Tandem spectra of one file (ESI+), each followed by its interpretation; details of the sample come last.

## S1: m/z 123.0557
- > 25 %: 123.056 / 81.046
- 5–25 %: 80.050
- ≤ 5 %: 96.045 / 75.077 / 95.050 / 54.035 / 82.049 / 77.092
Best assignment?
C6H7N2O+; most likely C6H6N2O as [M+H]+. No structure assigned. Retention 124 s.
Peak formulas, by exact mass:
123.056 = C6H7N2O+ precursor
96.045 = C5H6NO+ (HCN lost)
81.046 = C4H5N2+ (C2H2O lost)
80.050 = C5H6N+ (HNCO lost)
54.035 = C3H4N+ (C3H3NO lost)
Ranked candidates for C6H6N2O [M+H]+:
Nicotinamide, NC(=O)c1cccnc1: 39%
none of these: 61%

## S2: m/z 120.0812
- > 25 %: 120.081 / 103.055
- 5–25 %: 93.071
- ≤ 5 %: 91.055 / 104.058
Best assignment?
The ion is C8H10N+. Retention 238 s.
Peak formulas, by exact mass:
120.081 = C8H10N+ precursor
103.055 = C8H7+ (NH3 lost)
93.071 = C7H9+ (HCN lost)
91.055 = C7H7+ (CH3N lost)

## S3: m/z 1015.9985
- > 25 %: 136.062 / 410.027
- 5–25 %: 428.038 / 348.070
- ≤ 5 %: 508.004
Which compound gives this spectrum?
Not annotated. Retention 467 s.

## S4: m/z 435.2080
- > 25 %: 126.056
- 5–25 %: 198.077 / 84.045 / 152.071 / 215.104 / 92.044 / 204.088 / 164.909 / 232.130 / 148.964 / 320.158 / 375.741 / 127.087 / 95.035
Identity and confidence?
C17H31N4O9+; most likely C17H30N4O9 as [M+H]+. No structure assigned. Retention 117 s.
Peak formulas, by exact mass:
232.130 = C9H18N3O4+
215.104 = C9H15N2O4+
204.088 = C8H14NO5+
198.077 = C9H12NO4+
152.071 = C8H10NO2+
127.087 = C6H11N2O+
126.056 = C6H8NO2+
84.045 = C4H6NO+
Ranked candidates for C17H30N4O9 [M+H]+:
CC(=O)NC1C(NC(=O)CC(N)C(=O)NC(C(=O)O)C(C)C)OC(CO)C(O)C1O (in silico): 19%
none of these: 81%

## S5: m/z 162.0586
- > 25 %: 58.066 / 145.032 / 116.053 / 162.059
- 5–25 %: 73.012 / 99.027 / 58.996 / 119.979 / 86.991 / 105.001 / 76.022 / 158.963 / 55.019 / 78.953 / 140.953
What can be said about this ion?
C6H12NO2S+; most likely C6H11NO2S as [M+H]+. No structure assigned. Retention 189 s.
Peak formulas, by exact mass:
162.059 = C6H12NO2S+ precursor
145.032 = C6H9O2S+ (NH3 lost)
116.053 = C5H10NS+ (CH2O2 lost)
105.001 = C3H5O2S+ (C3H7N lost)
99.027 = C5H7S+ (CH5NO2 lost)
86.991 = C3H3OS+ (C3H9NO lost)
76.022 = C2H6NS+ (C4H6O2 lost)
73.012 = C3H5S+ (C3H7NO2 lost)
58.996 = C2H3S+
58.066 = C3H8N+
55.019 = C3H3O+
Ranked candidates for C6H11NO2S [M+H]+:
6-methylthiomorpholine-3-carboxylic acid, CC1CNC(C(=O)O)CS1: 15%
5-methylthiomorpholine-3-carboxylic acid, CC1CSCC(C(=O)O)N1: 15%
2-ethyl-1,3-thiazolidine-4-carboxylic acid, CCC1NC(C(=O)O)CS1: 5%
S-allyl-L-cysteine, C=CCSCC(N)C(=O)O: 5%
CC1(C)NC(C(=O)O)CS1: 4%
none of these: 56%

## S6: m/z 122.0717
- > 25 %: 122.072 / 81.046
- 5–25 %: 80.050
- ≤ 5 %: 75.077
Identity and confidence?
The ion is C6H8N3+. Retention 125 s.
Peak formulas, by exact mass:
122.072 = C6H8N3+ precursor
81.046 = C4H5N2+ (C2H3N lost)
80.050 = C5H6N+ (CH2N2 lost)

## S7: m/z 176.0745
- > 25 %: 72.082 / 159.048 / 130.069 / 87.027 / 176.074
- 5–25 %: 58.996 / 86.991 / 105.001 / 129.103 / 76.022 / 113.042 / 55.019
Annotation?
C7H14NO2S+; most likely C7H13NO2S as [M+H]+. No structure assigned. Class: Carboxylic acids and derivatives. Retention 373 s.
Peak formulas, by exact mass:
176.074 = C7H14NO2S+ precursor
159.048 = C7H11O2S+ (NH3 lost)
130.069 = C6H12NS+ (CH2O2 lost)
113.042 = C6H9S+ (CH5NO2 lost)
105.001 = C3H5O2S+ (C4H9N lost)
87.027 = C4H7S+ (C3H7NO2 lost)
86.991 = C3H3OS+ (C4H11NO lost)
76.022 = C2H6NS+
72.082 = C4H10N+
58.996 = C2H3S+
55.019 = C3H3O+
Ranked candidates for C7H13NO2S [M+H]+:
2-propyl-1,3-thiazolidine-4-carboxylic acid, CCCC1NC(C(=O)O)CS1: 42%
2-propan-2-yl-1,3-thiazolidine-4-carboxylic acid, CC(C)C1NC(C(=O)O)CS1: 15%
none of these: 43%

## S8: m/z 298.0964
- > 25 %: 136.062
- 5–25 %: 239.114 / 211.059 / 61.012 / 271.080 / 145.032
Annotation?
Putatively 5'-methylthioadenosine (C11H15N5O3S, [M+H]+): CSCC1OC(n2cnc3c(N)ncnc32)C(O)C1O. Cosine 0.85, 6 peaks. Retention 110 s.
Peak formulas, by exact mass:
145.032 = C6H9O2S+
136.062 = C5H6N5+ protonated adenine
61.012 = C2H5S+

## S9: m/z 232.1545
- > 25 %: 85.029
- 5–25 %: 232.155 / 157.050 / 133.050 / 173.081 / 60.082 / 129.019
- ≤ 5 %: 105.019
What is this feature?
CAR 4:0, C11H21NO4, [M+H]+; acylcarnitine by its class-specific fragments. Retention 346 s.
Peak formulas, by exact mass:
232.155 = C11H22NO4+ precursor
173.081 = C8H13O4+ (C3H9N lost)
133.050 = C5H9O4+ (C6H13N lost)
105.019 = C3H5O4+
85.029 = C4H5O2+
60.082 = C3H10N+

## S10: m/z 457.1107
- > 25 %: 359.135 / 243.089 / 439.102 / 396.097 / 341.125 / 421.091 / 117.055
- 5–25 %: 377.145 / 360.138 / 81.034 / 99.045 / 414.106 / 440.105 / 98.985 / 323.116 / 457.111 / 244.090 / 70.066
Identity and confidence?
[M+H]+ of flavin mononucleotide (C17H21N4O9P); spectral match. c1(=O)[nH]c(=O)nc2n(CC(O)C(O)C(O)COP(=O)(O)O)c3cc(C)c(C)cc3nc1-2. Compound class: Flavin nucleotides. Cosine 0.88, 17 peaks. Retention 390 s.
Peak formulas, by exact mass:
457.111 = C17H22N4O9P+ precursor
439.102 = C17H20N4O8P+ (H2O lost)
421.091 = C17H18N4O7P+ (2 H2O lost)
414.106 = C16H21N3O8P+ (HNCO lost)
396.097 = C16H19N3O7P+ (CH3NO2 lost)
359.135 = C17H19N4O5+ (H3PO4 lost)
117.055 = C5H9O3+
99.045 = C5H7O2+
81.034 = C5H5O+
70.066 = C4H8N+

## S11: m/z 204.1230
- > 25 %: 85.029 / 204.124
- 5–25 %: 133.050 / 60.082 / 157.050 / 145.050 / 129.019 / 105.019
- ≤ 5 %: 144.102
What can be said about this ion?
The ion is C9H18NO4+. Retention 93 s.
Peak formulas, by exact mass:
204.124 = C9H18NO4+ precursor
145.050 = C6H9O4+ (C3H9N lost)
144.102 = C7H14NO2+ (C2H4O2 lost)
133.050 = C5H9O4+ (C4H9N lost)
105.019 = C3H5O4+ (C6H13N lost)
85.029 = C4H5O2+
60.082 = C3H10N+
Ranked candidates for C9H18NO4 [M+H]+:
Acetylcarnitine, CC(=O)OC(CC(=O)O)C[N+](C)(C)C: 23%
none of these: 77%

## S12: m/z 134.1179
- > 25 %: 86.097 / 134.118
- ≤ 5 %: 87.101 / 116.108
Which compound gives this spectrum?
The ion is C6H16NO2+. Class: Organonitrogen compounds. Retention 114 s.
Peak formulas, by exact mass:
134.118 = C6H16NO2+ precursor
116.108 = C6H14NO+ (H2O lost)
86.097 = C5H12N+ (CH4O2 lost)

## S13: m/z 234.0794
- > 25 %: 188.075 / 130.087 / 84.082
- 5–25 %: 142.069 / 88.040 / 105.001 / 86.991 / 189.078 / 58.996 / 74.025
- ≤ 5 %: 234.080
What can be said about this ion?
C9H16NO4S+; most likely C9H15NO4S as [M+H]+. No structure assigned. Class: Carboxylic acids and derivatives. Retention 138 s.
Peak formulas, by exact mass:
234.080 = C9H16NO4S+ precursor
188.075 = C8H14NO2S+ (CH2O2 lost)
142.069 = C7H12NS+ (C2H4O4 lost)
130.087 = C6H12NO2+
105.001 = C3H5O2S+
88.040 = C3H6NO2+
86.991 = C3H3OS+
84.082 = C5H10N+
74.025 = C2H4NO2+
58.996 = C2H3S+
Ranked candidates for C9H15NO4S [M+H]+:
CC(C)CC1(C(=O)O)NC(C(=O)O)CS1 (in silico): 16%
none of these: 84%

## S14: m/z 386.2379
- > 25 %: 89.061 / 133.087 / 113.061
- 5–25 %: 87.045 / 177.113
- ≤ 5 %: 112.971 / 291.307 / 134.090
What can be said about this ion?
C16H36NO9+; most likely C16H32O9 as [M+NH4]+. No structure assigned. Retention 406 s.
Peak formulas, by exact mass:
177.113 = C8H17O4+
133.087 = C6H13O3+
113.061 = C6H9O2+
89.061 = C4H9O2+
87.045 = C4H7O2+

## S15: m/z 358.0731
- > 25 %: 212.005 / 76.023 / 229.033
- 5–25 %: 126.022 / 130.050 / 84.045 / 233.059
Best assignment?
C10H20N3O7S2+; most likely C10H19N3O7S2 as [M+H]+. No structure assigned. Class: Carboxylic acids and derivatives. Retention 97 s.
Peak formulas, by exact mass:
233.059 = C8H13N2O4S+
229.033 = C5H13N2O4S2+
212.005 = C5H10NO4S2+
130.050 = C5H8NO3+
126.022 = C2H8NO3S+
84.045 = C4H6NO+
76.023 = C2H6NS+
Ranked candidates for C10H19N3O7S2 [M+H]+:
NC(CCC(=O)NC(CS)C(=O)NCCS(=O)(=O)O)C(=O)O (in silico): 22%
none of these: 78%

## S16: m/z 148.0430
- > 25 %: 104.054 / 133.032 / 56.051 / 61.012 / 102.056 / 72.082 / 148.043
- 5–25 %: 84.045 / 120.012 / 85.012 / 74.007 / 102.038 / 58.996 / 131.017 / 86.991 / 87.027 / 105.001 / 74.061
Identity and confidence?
Best ion formula, uncertain: C5H10NO2S+. Retention 109 s.
Peak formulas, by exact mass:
148.043 = C5H10NO2S+ precursor
131.017 = C5H7O2S+ (NH3 lost)
120.012 = C3H6NO2S+ (C2H4 lost)
105.001 = C3H5O2S+ (C2H5N lost)
104.054 = C4H10NS+ (CO2 lost)
102.056 = C4H8NO2+ (CH2S lost)
102.038 = C4H8NS+ (CH2O2 lost)
87.027 = C4H7S+ (CH3NO2 lost)
86.991 = C3H3OS+ (C2H7NO lost)
85.012 = C4H5S+ (CH5NO2 lost)
84.045 = C4H6NO+ (CH4OS lost)
74.061 = C3H8NO+ (C2H2OS lost)
74.007 = C2H4NS+ (C3H6O2 lost)
72.082 = C4H10N+ (CO2S lost)
61.012 = C2H5S+ (C3H5NO2 lost)
58.996 = C2H3S+ (C3H7NO2 lost)
56.051 = C3H6N+ (C2H4O2S lost)

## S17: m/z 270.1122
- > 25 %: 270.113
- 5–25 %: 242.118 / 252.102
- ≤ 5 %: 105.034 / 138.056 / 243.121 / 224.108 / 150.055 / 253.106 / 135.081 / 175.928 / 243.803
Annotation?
C16H16NO3+; most likely C16H15NO3 as [M+H]+. No structure assigned. Retention 459 s.
Peak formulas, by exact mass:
270.113 = C16H16NO3+ precursor
252.102 = C16H14NO2+ (H2O lost)
242.118 = C15H16NO2+ (CO lost)
224.108 = C15H14NO+ (CH2O2 lost)
150.055 = C8H8NO2+
138.056 = C7H8NO2+
135.081 = C9H11O+
105.034 = C7H5O+

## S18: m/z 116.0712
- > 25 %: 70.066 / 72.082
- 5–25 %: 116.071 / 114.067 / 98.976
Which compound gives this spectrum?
The ion is C5H10NO2+. Class: Carboxylic acids and derivatives. May be an in-source fragment. Retention 92 s.
Peak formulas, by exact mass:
72.082 = C4H10N+ (CO2 lost)
70.066 = C4H8N+ (CH2O2 lost)

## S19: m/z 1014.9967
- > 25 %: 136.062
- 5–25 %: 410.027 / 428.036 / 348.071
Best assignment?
No annotation. Retention 497 s.

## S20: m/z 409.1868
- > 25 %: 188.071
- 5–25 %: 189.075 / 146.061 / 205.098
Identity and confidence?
The ion is C22H25N4O4+. Retention 368 s.
Peak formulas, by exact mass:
205.098 = C11H13N2O2+
188.071 = C11H10NO2+
146.061 = C9H8NO+
Ranked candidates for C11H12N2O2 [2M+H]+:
Tryptophan, NC(Cc1c[nH]c2ccccc12)C(=O)O: 30%
none of these: 70%

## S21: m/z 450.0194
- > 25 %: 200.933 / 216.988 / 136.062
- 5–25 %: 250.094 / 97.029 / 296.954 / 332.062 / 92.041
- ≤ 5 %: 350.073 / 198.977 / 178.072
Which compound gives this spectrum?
Level 2: Adenosine 5'-diphosphate | C10H15N5O10P2 | [M+Na]+ | Nc1ncnc2c1ncn2C1OC(COP(=O)(O)OP(=O)(O)O)C(O)C1O. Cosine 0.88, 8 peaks. Retention 93 s.
Peak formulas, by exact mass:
198.977 = C5H5NaO5P+
136.062 = C5H6N5+ protonated adenine
97.029 = C5H5O2+

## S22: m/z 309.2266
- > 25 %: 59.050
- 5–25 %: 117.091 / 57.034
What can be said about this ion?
C15H33O6+; most likely C15H32O6 as [M+H]+. No structure assigned. Class: Organooxygen compounds. Retention 456 s.
Peak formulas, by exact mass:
117.091 = C6H13O2+
59.050 = C3H7O+
57.034 = C3H5O+
Ranked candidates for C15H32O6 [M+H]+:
PPG (5), CC(O)COC(C)COC(C)COC(C)COC(C)CO: 28%
CC(O)COCC(C)OC(C)COCC(C)OC(C)CO: 8%
CC(O)COC(C)COCC(C)OCC(C)OCC(C)O: 4%
OCCCOCCCOCCCOCCCOCCCO: 3%
none of these: 57%

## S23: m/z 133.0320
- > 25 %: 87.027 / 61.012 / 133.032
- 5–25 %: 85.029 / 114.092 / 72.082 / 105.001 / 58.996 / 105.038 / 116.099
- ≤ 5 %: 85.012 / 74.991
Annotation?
C5H9O2S+; most likely C5H8O2S as [M+H]+. No structure assigned. Retention 107 s.
Peak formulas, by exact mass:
133.032 = C5H9O2S+ precursor
105.038 = C4H9OS+ (CO lost)
105.001 = C3H5O2S+ (C2H4 lost)
87.027 = C4H7S+ (CH2O2 lost)
85.029 = C4H5O2+ (CH4S lost)
85.012 = C4H5S+ (CH4O2 lost)
74.991 = C2H3OS+ (C3H6O lost)
61.012 = C2H5S+ (C3H4O2 lost)
58.996 = C2H3S+ (C3H6O2 lost)
Ranked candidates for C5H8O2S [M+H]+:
3-methylsulfanyloxolan-2-one, CSC1CCOC1=O: 42%
none of these: 58%

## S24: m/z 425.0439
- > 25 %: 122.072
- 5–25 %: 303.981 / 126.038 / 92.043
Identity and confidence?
The ion is C12H19N4O7P2S+. Retention 92 s.
Peak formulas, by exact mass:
126.038 = C6H8NS+
122.072 = C6H8N3+
Ranked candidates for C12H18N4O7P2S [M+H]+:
Thiamine pyrophosphate, Cc1ncc(C[n+]2csc(CCOP(=O)([O-])OP(=O)(O)O)c2C)c(N)n1: 30%
none of these: 70%

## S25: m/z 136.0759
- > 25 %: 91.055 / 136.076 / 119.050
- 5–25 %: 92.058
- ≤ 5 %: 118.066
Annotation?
The ion is C8H10NO+. May be an in-source fragment. Retention 115 s.
Peak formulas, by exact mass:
136.076 = C8H10NO+ precursor
119.050 = C8H7O+ (NH3 lost)
118.066 = C8H8N+ (H2O lost)
91.055 = C7H7+ (CH3NO lost)

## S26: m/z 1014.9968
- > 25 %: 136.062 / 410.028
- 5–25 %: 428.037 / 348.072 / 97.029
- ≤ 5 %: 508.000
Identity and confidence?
Unknown. Retention 518 s.

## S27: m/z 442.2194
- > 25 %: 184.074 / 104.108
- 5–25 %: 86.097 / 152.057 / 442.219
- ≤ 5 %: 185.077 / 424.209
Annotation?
C18H37NO9P+; most likely C18H36NO9P as [M+H]+. No structure assigned. Class: Glycerophospholipids. Retention 442 s.
Peak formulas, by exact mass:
442.219 = C18H37NO9P+ precursor
184.074 = C5H15NO4P+
152.057 = C4H10NO5+
104.108 = C5H14NO+
86.097 = C5H12N+

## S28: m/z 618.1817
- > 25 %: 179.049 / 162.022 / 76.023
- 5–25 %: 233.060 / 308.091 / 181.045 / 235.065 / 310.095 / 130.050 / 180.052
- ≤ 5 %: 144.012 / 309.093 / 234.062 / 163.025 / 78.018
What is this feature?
No annotation. Retention 91 s.

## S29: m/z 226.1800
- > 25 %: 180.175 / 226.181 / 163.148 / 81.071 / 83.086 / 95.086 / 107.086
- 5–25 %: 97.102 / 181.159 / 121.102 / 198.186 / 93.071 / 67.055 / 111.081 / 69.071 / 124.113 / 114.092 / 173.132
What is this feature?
The ion is C13H24NO2+. Retention 500 s.
Peak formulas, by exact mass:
226.181 = C13H24NO2+ precursor
198.186 = C12H24NO+ (CO lost)
181.159 = C12H21O+ (CH3NO lost)
180.175 = C12H22N+ (CH2O2 lost)
173.132 = C13H17+ (2 H2O + NH3 lost)
163.148 = C12H19+ (CH5NO2 lost)
124.113 = C8H14N+
121.102 = C9H13+
114.092 = C6H12NO+
111.081 = C7H11O+
107.086 = C8H11+
97.102 = C7H13+
95.086 = C7H11+
93.071 = C7H9+
83.086 = C6H11+
81.071 = C6H9+
69.071 = C5H9+
67.055 = C5H7+
Ranked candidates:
13-amino-13-oxotridecanoic acid, NC(=O)CCCCCCCCCCCC(=O)O as [M+H-H2O]+ (in silico): 9%
azacyclotetradecane-2,14-dione, O=C1CCCCCCCCCCCC(=O)N1 as [M+H]+: 3%
12-(methylamino)-12-oxododecanoic acid, CNC(=O)CCCCCCCCCCC(=O)O as [M+H-H2O]+: 3%
none of these: 85%

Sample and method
Organism or sample type: Homo sapiens
Instrument: Q Exactive
Material: cultured cells
Study: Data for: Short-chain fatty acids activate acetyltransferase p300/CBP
